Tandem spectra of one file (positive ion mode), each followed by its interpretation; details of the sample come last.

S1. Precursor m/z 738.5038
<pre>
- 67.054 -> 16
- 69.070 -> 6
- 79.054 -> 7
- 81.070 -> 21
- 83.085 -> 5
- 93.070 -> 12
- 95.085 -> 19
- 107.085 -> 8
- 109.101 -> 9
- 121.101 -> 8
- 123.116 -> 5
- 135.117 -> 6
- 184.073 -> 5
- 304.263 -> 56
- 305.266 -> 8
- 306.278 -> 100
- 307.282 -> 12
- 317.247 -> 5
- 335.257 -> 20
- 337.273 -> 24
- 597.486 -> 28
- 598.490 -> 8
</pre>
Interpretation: Likely formula C41H72NO8P ([M+H]+, ion C41H73NO8P+). Likely class: Glycerophospholipids. (p = 0.95). Observed at 8.8 min.
Peak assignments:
67.054 C5H7+
69.070 C5H9+
79.054 C6H7+
81.070 C6H9+
83.085 C6H11+
93.070 C7H9+
95.085 C7H11+
107.085 C8H11+
109.101 C8H13+
123.116 C9H15+
135.117 C10H15+
184.073 C5H15NO4P+
304.263 C20H34NO+
306.278 C20H36NO+
317.247 C21H33O2+
335.257 C21H35O3+
337.273 C21H37O3+
597.486 C39H65O4+
Candidates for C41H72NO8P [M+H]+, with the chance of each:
CCC=CCC=CCC=CCCCCCCCC(=O)OCC(O)COP(=O)(O)OCCNC(=O)CCCCCCCC=CCC=CCCCCC (0.30)
none of these (0.70)

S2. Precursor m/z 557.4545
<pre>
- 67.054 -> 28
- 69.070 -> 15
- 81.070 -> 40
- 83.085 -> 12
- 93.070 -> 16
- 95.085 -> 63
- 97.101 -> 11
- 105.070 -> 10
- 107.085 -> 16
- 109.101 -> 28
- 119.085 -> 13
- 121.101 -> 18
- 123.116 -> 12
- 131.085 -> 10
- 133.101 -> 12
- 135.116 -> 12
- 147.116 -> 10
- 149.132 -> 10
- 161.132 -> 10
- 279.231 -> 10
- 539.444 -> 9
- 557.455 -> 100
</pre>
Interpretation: Composition C36H61O4+; not identified further. Likely class: Fatty Acyls. (p = 1.00). Observed at 8.8 min.
Peak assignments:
67.054 C5H7+
69.070 C5H9+
81.070 C6H9+
83.085 C6H11+
93.070 C7H9+
95.085 C7H11+
97.101 C7H13+
105.070 C8H9+
107.085 C8H11+
109.101 C8H13+
119.085 C9H11+
123.116 C9H15+
131.085 C10H11+
133.101 C10H13+
135.116 C10H15+
147.116 C11H15+
149.132 C11H17+
161.132 C12H17+
279.231 C18H31O2+
539.444 C36H59O3+ loss of H2O
557.455 C36H61O4+ precursor

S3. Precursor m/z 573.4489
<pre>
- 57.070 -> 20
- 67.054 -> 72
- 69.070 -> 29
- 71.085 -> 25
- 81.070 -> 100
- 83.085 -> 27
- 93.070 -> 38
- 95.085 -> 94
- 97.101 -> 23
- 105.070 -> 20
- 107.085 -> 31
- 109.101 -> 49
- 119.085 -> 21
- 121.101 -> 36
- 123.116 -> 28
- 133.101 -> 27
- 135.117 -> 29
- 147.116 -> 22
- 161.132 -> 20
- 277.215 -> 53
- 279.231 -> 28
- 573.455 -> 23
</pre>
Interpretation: Tentative composition C36H61O5+. (p = 0.55). Observed at 8.8 min.
Peak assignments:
57.070 C4H9+
67.054 C5H7+
69.070 C5H9+
71.085 C5H11+
81.070 C6H9+
83.085 C6H11+
93.070 C7H9+
95.085 C7H11+
97.101 C7H13+
105.070 C8H9+
107.085 C8H11+
109.101 C8H13+
119.085 C9H11+
123.116 C9H15+
133.101 C10H13+
135.117 C10H15+
147.116 C11H15+
161.132 C12H17+
277.215 C18H29O2+
279.231 C18H31O2+
573.455 C36H61O5+ precursor

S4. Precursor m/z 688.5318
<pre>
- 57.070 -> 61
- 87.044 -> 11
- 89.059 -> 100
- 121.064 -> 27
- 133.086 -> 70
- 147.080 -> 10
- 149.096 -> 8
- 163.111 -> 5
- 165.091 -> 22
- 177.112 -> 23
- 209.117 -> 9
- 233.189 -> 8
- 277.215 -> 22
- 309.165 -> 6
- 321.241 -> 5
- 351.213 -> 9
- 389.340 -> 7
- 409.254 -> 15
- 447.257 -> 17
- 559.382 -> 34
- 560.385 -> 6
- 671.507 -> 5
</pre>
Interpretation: Likely formula C38H70O9 ([M+NH4]+, ion C38H74NO9+). (p = 0.91). Observed at 8.9 min.
Peak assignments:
57.070 C4H9+
87.044 C4H7O2+
121.064 C8H9O+
147.080 C10H11O+
149.096 C10H13O+
163.111 C11H15O+
165.091 C10H13O2+
209.117 C12H17O3+
233.189 C16H25O+
277.215 C18H29O2+
321.241 C20H33O3+
447.257 C22H39O9+
559.382 C30H55O9+
671.507 C38H71O9+ loss of NH3
Candidates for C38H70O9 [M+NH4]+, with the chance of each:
CCCCCCCCOCCOCCOCCOCCOCCOCCOCCOCCOc1ccc(CCCCCCCC)cc1 (0.07)
CC(C)(C)CC(C)(C)c1ccc(OCCOCCOCCOCCOCCOCCOCCOCCO)c(C(C)(C)CC(C)(C)C)c1 (in silico) (0.05)
none of these (0.88)

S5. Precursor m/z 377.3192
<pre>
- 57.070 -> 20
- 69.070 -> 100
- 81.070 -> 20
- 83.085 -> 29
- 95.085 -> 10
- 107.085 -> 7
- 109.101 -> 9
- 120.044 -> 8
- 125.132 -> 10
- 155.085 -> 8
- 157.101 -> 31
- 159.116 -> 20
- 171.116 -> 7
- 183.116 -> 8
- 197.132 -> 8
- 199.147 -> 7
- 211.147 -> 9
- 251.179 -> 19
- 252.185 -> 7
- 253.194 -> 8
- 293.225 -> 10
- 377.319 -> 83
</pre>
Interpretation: Composition C28H41+; not identified further. Likely class: Steroids and steroid derivatives. (p = 1.00). Observed at 8.9 min.
Peak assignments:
57.070 C4H9+
69.070 C5H9+
81.070 C6H9+
83.085 C6H11+
95.085 C7H11+
107.085 C8H11+
109.101 C8H13+
125.132 C9H17+
155.085 C12H11+
157.101 C12H13+
159.116 C12H15+
171.116 C13H15+
183.116 C14H15+
197.132 C15H17+
199.147 C15H19+
211.147 C16H19+
251.179 C19H23+
253.194 C19H25+
293.225 C22H29+ loss of C6H12
377.319 C28H41+ precursor

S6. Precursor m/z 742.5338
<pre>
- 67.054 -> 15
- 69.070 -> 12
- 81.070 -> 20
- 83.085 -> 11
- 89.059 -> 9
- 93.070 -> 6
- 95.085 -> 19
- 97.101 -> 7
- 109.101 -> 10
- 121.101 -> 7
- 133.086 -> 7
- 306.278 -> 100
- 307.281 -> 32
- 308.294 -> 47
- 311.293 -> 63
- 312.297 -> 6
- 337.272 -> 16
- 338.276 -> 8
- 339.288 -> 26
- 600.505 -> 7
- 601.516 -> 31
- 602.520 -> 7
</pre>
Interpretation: Fragments are those of a phosphatidylethanolamine. Mass fits PE 36:3, C41H76NO8P, as [M+H]+. Only the total of carbons and double bonds is known. Observed at 8.9 min.
Peak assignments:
67.054 C5H7+
69.070 C5H9+
81.070 C6H9+
83.085 C6H11+
93.070 C7H9+
95.085 C7H11+
97.101 C7H13+
109.101 C8H13+
306.278 C20H36NO+
308.294 C20H38NO+
311.293 C20H39O2+
337.272 C21H37O3+
339.288 C21H39O3+
601.516 C39H69O4+

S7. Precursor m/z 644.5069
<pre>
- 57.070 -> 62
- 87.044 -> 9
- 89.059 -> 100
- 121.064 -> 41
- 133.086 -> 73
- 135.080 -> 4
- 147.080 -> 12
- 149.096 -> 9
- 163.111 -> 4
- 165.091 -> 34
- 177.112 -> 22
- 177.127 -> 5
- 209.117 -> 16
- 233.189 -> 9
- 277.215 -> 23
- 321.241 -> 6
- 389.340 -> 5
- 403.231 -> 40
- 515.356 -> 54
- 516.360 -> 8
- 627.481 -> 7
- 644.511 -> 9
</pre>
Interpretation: Likely formula C36H66O8 ([M+NH4]+, ion C36H70NO8+). (p = 0.96). Observed at 8.9 min.
Peak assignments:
57.070 C4H9+
87.044 C4H7O2+
121.064 C8H9O+
135.080 C9H11O+
147.080 C10H11O+
149.096 C10H13O+
163.111 C11H15O+
165.091 C10H13O2+
177.127 C12H17O+
209.117 C12H17O3+
233.189 C16H25O+
277.215 C18H29O2+
321.241 C20H33O3+
403.231 C20H35O8+
515.356 C28H51O8+
627.481 C36H67O8+ loss of NH3
644.511 C36H70NO8+ precursor
Candidates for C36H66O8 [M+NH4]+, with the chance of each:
CC(C)(C)CC(C)(C)c1ccc(OCCOCCOCCOCCOCCOCCOCCO)c(C(C)(C)CC(C)(C)C)c1 (in silico) (0.08)
CCCCCCCCOCCOCCOCCOCCOCCOCCOCCOc1ccc(CCCCCCCC)cc1 (0.04)
CCCCCCCCOCCOCCOCCOCCOCCOCCOCCOc1ccc(C(C)(C)CC(C)(C)C)cc1 (in silico) (0.03)
none of these (0.85)

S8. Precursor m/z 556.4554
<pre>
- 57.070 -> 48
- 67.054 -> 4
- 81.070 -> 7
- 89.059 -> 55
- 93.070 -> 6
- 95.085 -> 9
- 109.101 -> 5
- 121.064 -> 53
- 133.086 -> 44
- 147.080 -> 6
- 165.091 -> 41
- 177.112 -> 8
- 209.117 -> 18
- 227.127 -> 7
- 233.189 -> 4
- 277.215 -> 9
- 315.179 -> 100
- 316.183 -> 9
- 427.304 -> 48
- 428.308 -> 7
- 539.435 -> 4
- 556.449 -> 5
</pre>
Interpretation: Likely formula C32H58O6 ([M+NH4]+, ion C32H62NO6+). Likely class: Benzene and substituted derivatives. (p = 1.00). Observed at 9.0 min.
Peak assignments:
57.070 C4H9+
67.054 C5H7+
81.070 C6H9+
93.070 C7H9+
95.085 C7H11+
109.101 C8H13+
121.064 C8H9O+
147.080 C10H11O+
165.091 C10H13O2+
209.117 C12H17O3+
227.127 C12H19O4+
233.189 C16H25O+
277.215 C18H29O2+
315.179 C16H27O6+
427.304 C24H43O6+
556.449 C32H62NO6+ precursor
Candidates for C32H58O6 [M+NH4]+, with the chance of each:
CCCCCCCCOCCOCCOCCOCCOCCOc1ccc(C(C)(C)CC(C)(C)C)cc1 (in silico) (0.08)
CCCCC(CC)COCCOCCOCCOCCOCCOc1ccc(C(C)(C)CC(C)(C)C)cc1 (in silico) (0.03)
none of these (0.89)

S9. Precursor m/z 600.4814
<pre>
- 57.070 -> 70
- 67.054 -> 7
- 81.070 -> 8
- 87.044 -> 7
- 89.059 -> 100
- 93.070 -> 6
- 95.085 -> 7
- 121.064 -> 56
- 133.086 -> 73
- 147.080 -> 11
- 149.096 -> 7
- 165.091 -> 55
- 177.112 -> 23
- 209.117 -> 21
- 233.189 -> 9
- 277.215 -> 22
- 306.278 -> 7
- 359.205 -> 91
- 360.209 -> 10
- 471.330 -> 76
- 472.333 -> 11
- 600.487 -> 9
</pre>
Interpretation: Composition C34H66NO7+; not identified further. Likely class: Benzene and substituted derivatives. (p = 0.99). Observed at 9.0 min.
Peak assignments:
57.070 C4H9+
67.054 C5H7+
81.070 C6H9+
87.044 C4H7O2+
93.070 C7H9+
95.085 C7H11+
121.064 C8H9O+
147.080 C10H11O+
149.096 C10H13O+
165.091 C10H13O2+
209.117 C12H17O3+
233.189 C16H25O+
277.215 C18H29O2+
306.278 C20H36NO+
359.205 C18H31O7+
471.330 C26H47O7+
600.487 C34H66NO7+ precursor

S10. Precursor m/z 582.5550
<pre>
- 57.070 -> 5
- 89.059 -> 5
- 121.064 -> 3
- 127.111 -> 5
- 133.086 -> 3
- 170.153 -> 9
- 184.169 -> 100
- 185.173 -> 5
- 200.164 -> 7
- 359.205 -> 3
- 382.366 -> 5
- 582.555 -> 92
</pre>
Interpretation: Tentative composition C35H72N3O3+. (p = 0.73). Observed at 9.0 min.
Peak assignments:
57.070 C4H9+
127.111 C8H15O+
170.153 C10H20NO+
184.169 C11H22NO+
200.164 C11H22NO2+
382.366 C24H48NO2+
582.555 C35H72N3O3+ precursor

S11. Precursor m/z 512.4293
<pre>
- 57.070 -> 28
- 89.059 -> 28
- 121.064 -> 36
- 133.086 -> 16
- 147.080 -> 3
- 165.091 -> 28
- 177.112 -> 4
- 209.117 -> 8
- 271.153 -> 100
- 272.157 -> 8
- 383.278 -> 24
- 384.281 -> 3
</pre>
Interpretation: Likely formula C30H54O5 ([M+NH4]+, ion C30H58NO5+). Likely class: Benzene and substituted derivatives. (p = 0.95). Observed at 9.0 min.
Peak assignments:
57.070 C4H9+
121.064 C8H9O+
165.091 C10H13O2+
209.117 C12H17O3+
271.153 C14H23O5+
383.278 C22H39O5+
Candidates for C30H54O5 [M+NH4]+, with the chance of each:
CCCCCCCCOCCOCCOCCOCCOc1ccc(C(C)(C)CC(C)(C)C)cc1 (in silico) (0.13)
none of these (0.87)

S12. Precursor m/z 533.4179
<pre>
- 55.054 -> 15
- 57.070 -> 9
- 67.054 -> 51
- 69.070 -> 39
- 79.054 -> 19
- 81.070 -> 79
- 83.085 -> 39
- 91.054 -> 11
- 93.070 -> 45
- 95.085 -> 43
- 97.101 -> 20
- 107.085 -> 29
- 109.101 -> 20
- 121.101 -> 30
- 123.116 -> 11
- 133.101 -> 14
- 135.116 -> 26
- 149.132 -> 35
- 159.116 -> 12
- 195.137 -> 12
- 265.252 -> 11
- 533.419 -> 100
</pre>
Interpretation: Composition C33H57O5+; not identified further. (p = 0.95). Observed at 9.0 min.
Peak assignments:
55.054 C4H7+
57.070 C4H9+
67.054 C5H7+
69.070 C5H9+
79.054 C6H7+
81.070 C6H9+
83.085 C6H11+
91.054 C7H7+
93.070 C7H9+
95.085 C7H11+
97.101 C7H13+
107.085 C8H11+
109.101 C8H13+
123.116 C9H15+
133.101 C10H13+
135.116 C10H15+
149.132 C11H17+
159.116 C12H15+
195.137 C12H19O2+
265.252 C18H33O+
533.419 C33H57O5+ precursor

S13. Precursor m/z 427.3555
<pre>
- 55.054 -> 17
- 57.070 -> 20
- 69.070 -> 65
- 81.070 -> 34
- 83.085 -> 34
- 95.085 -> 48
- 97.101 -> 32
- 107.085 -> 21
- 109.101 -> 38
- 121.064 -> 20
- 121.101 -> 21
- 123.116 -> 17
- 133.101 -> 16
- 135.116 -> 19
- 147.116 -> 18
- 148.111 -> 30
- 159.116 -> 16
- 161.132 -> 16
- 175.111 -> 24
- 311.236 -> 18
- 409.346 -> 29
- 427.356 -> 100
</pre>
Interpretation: Likely formula C29H46O2 ([M+H]+, ion C29H47O2+). Likely class: Steroids and steroid derivatives. (p = 0.93). Observed at 9.0 min.
Peak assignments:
55.054 C4H7+
57.070 C4H9+
69.070 C5H9+
81.070 C6H9+
83.085 C6H11+
95.085 C7H11+
97.101 C7H13+
107.085 C8H11+
109.101 C8H13+
121.064 C8H9O+
123.116 C9H15+
133.101 C10H13+
135.116 C10H15+
147.116 C11H15+
159.116 C12H15+
161.132 C12H17+
175.111 C12H15O+
311.236 C22H31O+
409.346 C29H45O+ loss of H2O
427.356 C29H47O2+ precursor

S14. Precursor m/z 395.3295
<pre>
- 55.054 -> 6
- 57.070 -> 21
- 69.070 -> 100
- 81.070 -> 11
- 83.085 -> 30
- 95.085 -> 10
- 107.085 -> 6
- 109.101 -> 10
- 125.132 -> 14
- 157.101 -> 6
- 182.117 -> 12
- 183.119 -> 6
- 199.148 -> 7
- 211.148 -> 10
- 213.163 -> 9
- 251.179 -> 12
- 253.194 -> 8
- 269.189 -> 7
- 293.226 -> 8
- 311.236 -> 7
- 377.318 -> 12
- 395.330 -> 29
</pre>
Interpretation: Likely formula C28H42O ([M+H]+, ion C28H43O+). Likely class: Steroids and steroid derivatives. (p = 0.77). Observed at 9.0 min.
Peak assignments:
55.054 C4H7+
57.070 C4H9+
69.070 C5H9+
81.070 C6H9+
83.085 C6H11+
95.085 C7H11+
107.085 C8H11+
109.101 C8H13+
125.132 C9H17+
157.101 C12H13+
199.148 C15H19+
211.148 C16H19+
213.163 C16H21+
251.179 C19H23+
253.194 C19H25+
269.189 C19H25O+
293.226 C22H29+
311.236 C22H31O+ loss of C6H12
395.330 C28H43O+ precursor
Candidates, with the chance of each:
CC(C)C(C)C=CC(C)C1CC=C2C3=C(CCC21C)C1(C)CCC(O)CC1=CC3 as [M+H]+ (0.34)
Cerevisterol, CC(C)C(C)C=CC(C)C1CCC2C3=CC(O)C4(O)CC(O)CCC4(C)C3CCC21C as [M+H-2H2O]+ (0.14)
none of these (0.52)

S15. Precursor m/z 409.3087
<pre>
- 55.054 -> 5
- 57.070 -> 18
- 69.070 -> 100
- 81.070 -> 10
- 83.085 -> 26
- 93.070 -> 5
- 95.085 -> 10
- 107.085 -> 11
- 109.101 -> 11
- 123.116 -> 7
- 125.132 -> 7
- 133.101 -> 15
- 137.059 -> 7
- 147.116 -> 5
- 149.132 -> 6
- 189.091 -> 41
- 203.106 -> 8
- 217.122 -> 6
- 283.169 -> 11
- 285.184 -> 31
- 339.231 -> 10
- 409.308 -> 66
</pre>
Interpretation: Likely formula C28H40O2 ([M+H]+, ion C28H41O2+). Likely class: Steroids and steroid derivatives. (p = 0.82). Observed at 9.0 min.
Peak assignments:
55.054 C4H7+
57.070 C4H9+
69.070 C5H9+
81.070 C6H9+
83.085 C6H11+
93.070 C7H9+
95.085 C7H11+
107.085 C8H11+
109.101 C8H13+
123.116 C9H15+
125.132 C9H17+
133.101 C10H13+
137.059 C8H9O2+
147.116 C11H15+
149.132 C11H17+
189.091 C12H13O2+
203.106 C13H15O2+
217.122 C14H17O2+
283.169 C19H23O2+
285.184 C19H25O2+
339.231 C23H31O2+ loss of C5H10
409.308 C28H41O2+ precursor
Candidates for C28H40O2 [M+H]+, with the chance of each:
ganodesterone, CC(C)C(C)C=CC(C)C1CCC2C3=CC(=O)C4=CC(=O)CCC4(C)C3CCC21C (0.14)
CC(C)C(C)C=CC(C)C1CCC2C3=C(CCC21C)C1(C)CCC(=O)CC1=CC3=O (in silico) (0.10)
none of these (0.76)

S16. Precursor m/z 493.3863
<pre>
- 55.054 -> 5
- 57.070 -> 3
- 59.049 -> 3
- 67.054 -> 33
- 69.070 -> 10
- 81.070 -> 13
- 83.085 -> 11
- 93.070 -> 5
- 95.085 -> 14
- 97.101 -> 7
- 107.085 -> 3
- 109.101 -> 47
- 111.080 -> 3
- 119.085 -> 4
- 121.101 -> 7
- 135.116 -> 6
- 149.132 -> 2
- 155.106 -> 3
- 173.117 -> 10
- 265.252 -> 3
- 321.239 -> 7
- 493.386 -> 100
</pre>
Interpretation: Composition C30H53O5+; not identified further. (p = 0.92). Observed at 9.0 min.
Peak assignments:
55.054 C4H7+
57.070 C4H9+
59.049 C3H7O+
67.054 C5H7+
69.070 C5H9+
81.070 C6H9+
83.085 C6H11+
93.070 C7H9+
95.085 C7H11+
97.101 C7H13+
107.085 C8H11+
109.101 C8H13+
111.080 C7H11O+
119.085 C9H11+
135.116 C10H15+
149.132 C11H17+
155.106 C9H15O2+
173.117 C9H17O3+
265.252 C18H33O+
493.386 C30H53O5+ precursor

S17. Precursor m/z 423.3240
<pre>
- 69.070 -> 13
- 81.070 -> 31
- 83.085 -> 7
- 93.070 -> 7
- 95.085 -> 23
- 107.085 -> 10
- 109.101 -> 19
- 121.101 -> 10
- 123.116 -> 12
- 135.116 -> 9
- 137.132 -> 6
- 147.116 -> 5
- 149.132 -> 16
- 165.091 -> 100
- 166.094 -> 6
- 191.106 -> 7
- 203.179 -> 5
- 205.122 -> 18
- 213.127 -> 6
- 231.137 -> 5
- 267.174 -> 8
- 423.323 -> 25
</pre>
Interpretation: Composition C29H43O2+; not identified further. Likely class: Prenol lipids. (p = 1.00). Observed at 9.1 min.
Peak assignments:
69.070 C5H9+
81.070 C6H9+
83.085 C6H11+
93.070 C7H9+
95.085 C7H11+
107.085 C8H11+
109.101 C8H13+
123.116 C9H15+
135.116 C10H15+
137.132 C10H17+
147.116 C11H15+
149.132 C11H17+
165.091 C10H13O2+
191.106 C12H15O2+
203.179 C15H23+
205.122 C13H17O2+
213.127 C15H17O+
231.137 C15H19O2+
267.174 C19H23O+
423.323 C29H43O2+ precursor
Candidates, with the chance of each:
Vatiquinone, CC(C)=CCCC(C)=CCCC(C)=CCCC(C)(O)CCC1=C(C)C(=O)C(C)=C(C)C1=O as [M+H-H2O]+ (0.30)
CC(C)=CCCC(C)=CC=CC(C)=CCCC1(C)CCc2c(C)c(O)c(C)c(C)c2O1 as [M+H]+ (0.10)
none of these (0.60)

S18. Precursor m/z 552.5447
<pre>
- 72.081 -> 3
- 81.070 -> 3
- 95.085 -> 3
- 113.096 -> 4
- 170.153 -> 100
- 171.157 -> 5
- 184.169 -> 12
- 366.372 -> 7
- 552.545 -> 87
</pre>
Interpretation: Likely formula C34H69N3O2 ([M+H]+, ion C34H70N3O2+). Likely class: Fatty Acyls. (p = 0.80). Observed at 9.1 min.
Peak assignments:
113.096 C7H13O+
170.153 C10H20NO+
184.169 C11H22NO+
366.372 C24H48NO+
552.545 C34H70N3O2+ precursor
Candidates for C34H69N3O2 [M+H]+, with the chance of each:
CCCCCCCCCCCCCCCCCCCC(=O)NCCCCNCCCNC(=O)CCCCCC (in silico) (0.12)
none of these (0.88)

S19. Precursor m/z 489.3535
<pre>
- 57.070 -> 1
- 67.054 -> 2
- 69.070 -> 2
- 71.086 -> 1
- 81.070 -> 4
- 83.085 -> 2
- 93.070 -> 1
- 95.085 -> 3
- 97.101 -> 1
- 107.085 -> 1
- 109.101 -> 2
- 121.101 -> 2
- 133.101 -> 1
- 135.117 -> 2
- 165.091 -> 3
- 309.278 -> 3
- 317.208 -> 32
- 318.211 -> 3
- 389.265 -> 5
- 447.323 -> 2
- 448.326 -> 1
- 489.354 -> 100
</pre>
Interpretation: Composition C28H50NaO5+; not identified further. This ion alone may not settle the call. (p = 0.93). Observed at 9.1 min.
Peak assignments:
67.054 C5H7+
69.070 C5H9+
81.070 C6H9+
83.085 C6H11+
95.085 C7H11+
109.101 C8H13+
135.117 C10H15+
165.091 C10H13O2+
309.278 C20H37O2+
317.208 C18H30NaO3+
389.265 C22H38NaO4+
489.354 C28H50NaO5+ precursor

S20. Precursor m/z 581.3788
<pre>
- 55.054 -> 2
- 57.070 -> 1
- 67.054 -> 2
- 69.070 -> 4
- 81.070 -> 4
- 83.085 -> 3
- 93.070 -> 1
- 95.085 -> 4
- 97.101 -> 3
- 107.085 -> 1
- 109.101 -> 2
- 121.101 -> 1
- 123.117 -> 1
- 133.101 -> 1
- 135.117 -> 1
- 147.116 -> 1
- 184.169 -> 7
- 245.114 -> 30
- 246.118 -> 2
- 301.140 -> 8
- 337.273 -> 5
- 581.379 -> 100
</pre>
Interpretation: Likely formula C34H54O6 ([M+Na]+, ion C34H54NaO6+). (p = 0.93). Observed at 9.1 min.
Peak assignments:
55.054 C4H7+
57.070 C4H9+
67.054 C5H7+
69.070 C5H9+
81.070 C6H9+
83.085 C6H11+
93.070 C7H9+
95.085 C7H11+
97.101 C7H13+
109.101 C8H13+
123.117 C9H15+
133.101 C10H13+
245.114 C13H18NaO3+
301.140 C16H22NaO4+
337.273 C21H37O3+
581.379 C34H54NaO6+ precursor

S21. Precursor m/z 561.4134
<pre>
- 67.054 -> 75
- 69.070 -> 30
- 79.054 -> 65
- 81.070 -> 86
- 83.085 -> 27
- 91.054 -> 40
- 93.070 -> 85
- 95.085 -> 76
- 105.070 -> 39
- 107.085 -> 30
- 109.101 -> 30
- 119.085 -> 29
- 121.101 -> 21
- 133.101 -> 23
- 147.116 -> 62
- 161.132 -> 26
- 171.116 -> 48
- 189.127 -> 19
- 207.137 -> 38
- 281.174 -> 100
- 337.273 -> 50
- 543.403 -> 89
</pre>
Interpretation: Composition C34H57O6+; not identified further. (p = 0.98). Observed at 9.2 min.
Peak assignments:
67.054 C5H7+
69.070 C5H9+
79.054 C6H7+
81.070 C6H9+
83.085 C6H11+
91.054 C7H7+
93.070 C7H9+
95.085 C7H11+
105.070 C8H9+
107.085 C8H11+
109.101 C8H13+
119.085 C9H11+
133.101 C10H13+
147.116 C11H15+
161.132 C12H17+
171.116 C13H15+
189.127 C13H17O+
207.137 C13H19O2+
281.174 C16H25O4+
337.273 C21H37O3+
543.403 C34H55O5+ loss of H2O

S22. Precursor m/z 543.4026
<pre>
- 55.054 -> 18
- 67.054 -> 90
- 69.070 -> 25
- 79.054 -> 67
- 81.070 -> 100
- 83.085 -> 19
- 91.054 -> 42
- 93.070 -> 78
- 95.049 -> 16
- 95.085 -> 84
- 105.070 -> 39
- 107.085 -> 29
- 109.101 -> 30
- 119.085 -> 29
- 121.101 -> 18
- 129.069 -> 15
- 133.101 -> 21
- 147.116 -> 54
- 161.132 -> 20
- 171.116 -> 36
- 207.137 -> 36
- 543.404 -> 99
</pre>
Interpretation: Composition C34H55O5+; not identified further. (p = 0.93) Possibly an in-source product of S21. Observed at 9.2 min.
Peak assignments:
55.054 C4H7+
67.054 C5H7+
69.070 C5H9+
79.054 C6H7+
81.070 C6H9+
83.085 C6H11+
91.054 C7H7+
93.070 C7H9+
95.049 C6H7O+
95.085 C7H11+
105.070 C8H9+
107.085 C8H11+
109.101 C8H13+
119.085 C9H11+
129.069 C10H9+
133.101 C10H13+
147.116 C11H15+
161.132 C12H17+
171.116 C13H15+
207.137 C13H19O2+
543.404 C34H55O5+ precursor

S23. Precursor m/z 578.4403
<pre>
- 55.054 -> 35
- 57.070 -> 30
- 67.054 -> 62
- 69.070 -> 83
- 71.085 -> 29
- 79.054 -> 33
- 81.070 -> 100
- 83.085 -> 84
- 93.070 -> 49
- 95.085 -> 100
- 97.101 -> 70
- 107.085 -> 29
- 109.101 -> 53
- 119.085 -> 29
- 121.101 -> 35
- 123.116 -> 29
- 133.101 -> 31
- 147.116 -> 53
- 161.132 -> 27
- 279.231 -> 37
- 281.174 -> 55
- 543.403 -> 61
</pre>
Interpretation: Tentative composition C34H60NO6+. (p = 0.82). Observed at 9.2 min.
Peak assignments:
55.054 C4H7+
57.070 C4H9+
67.054 C5H7+
69.070 C5H9+
71.085 C5H11+
79.054 C6H7+
81.070 C6H9+
83.085 C6H11+
93.070 C7H9+
95.085 C7H11+
97.101 C7H13+
107.085 C8H11+
109.101 C8H13+
119.085 C9H11+
123.116 C9H15+
133.101 C10H13+
147.116 C11H15+
161.132 C12H17+
279.231 C18H31O2+
281.174 C16H25O4+
543.403 C34H55O5+ loss of H2O + NH3

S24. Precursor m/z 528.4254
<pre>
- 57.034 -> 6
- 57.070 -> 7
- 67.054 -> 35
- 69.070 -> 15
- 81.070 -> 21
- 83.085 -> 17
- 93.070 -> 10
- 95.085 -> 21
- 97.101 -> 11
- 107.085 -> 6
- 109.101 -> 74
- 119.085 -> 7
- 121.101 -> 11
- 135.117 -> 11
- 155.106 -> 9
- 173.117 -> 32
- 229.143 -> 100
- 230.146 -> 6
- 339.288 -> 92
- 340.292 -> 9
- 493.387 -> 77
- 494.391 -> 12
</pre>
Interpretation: Likely formula C30H54O6 ([M+NH4]+, ion C30H58NO6+). Likely class: Glycerolipids. (p = 0.98). Observed at 9.2 min.
Peak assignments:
57.034 C3H5O+
57.070 C4H9+
67.054 C5H7+
69.070 C5H9+
81.070 C6H9+
83.085 C6H11+
93.070 C7H9+
95.085 C7H11+
97.101 C7H13+
107.085 C8H11+
109.101 C8H13+
119.085 C9H11+
135.117 C10H15+
155.106 C9H15O2+
173.117 C9H17O3+
229.143 C12H21O4+
339.288 C21H39O3+
493.387 C30H53O5+ loss of H2O + NH3

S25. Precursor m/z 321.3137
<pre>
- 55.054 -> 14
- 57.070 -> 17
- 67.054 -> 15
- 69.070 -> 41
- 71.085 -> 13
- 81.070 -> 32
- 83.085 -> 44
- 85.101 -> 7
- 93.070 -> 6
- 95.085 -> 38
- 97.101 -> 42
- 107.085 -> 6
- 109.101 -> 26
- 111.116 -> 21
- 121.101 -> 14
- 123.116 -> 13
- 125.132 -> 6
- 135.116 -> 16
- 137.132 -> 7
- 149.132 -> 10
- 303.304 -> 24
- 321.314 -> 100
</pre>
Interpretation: Composition C22H41O+; not identified further. Likely class: Fatty Acyls. (p = 1.00). Observed at 9.3 min.
Peak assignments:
55.054 C4H7+
57.070 C4H9+
67.054 C5H7+
69.070 C5H9+
71.085 C5H11+
81.070 C6H9+
83.085 C6H11+
85.101 C6H13+
93.070 C7H9+
95.085 C7H11+
97.101 C7H13+
107.085 C8H11+
109.101 C8H13+
111.116 C8H15+
123.116 C9H15+
125.132 C9H17+
135.116 C10H15+
137.132 C10H17+
149.132 C11H17+
303.304 C22H39+ loss of H2O
321.314 C22H41O+ precursor

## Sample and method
Sample origin: Alternaria
Mass spectrometer: Q Exactive
Preparation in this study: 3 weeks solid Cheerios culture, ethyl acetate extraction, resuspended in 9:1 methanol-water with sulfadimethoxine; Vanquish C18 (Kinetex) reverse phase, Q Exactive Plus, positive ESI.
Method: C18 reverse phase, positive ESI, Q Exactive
Extract: ethyl acetate
Material: fungal culture extract
Time: 3 weeks
Dataset: Chemical and Genetic Fungal Diversity
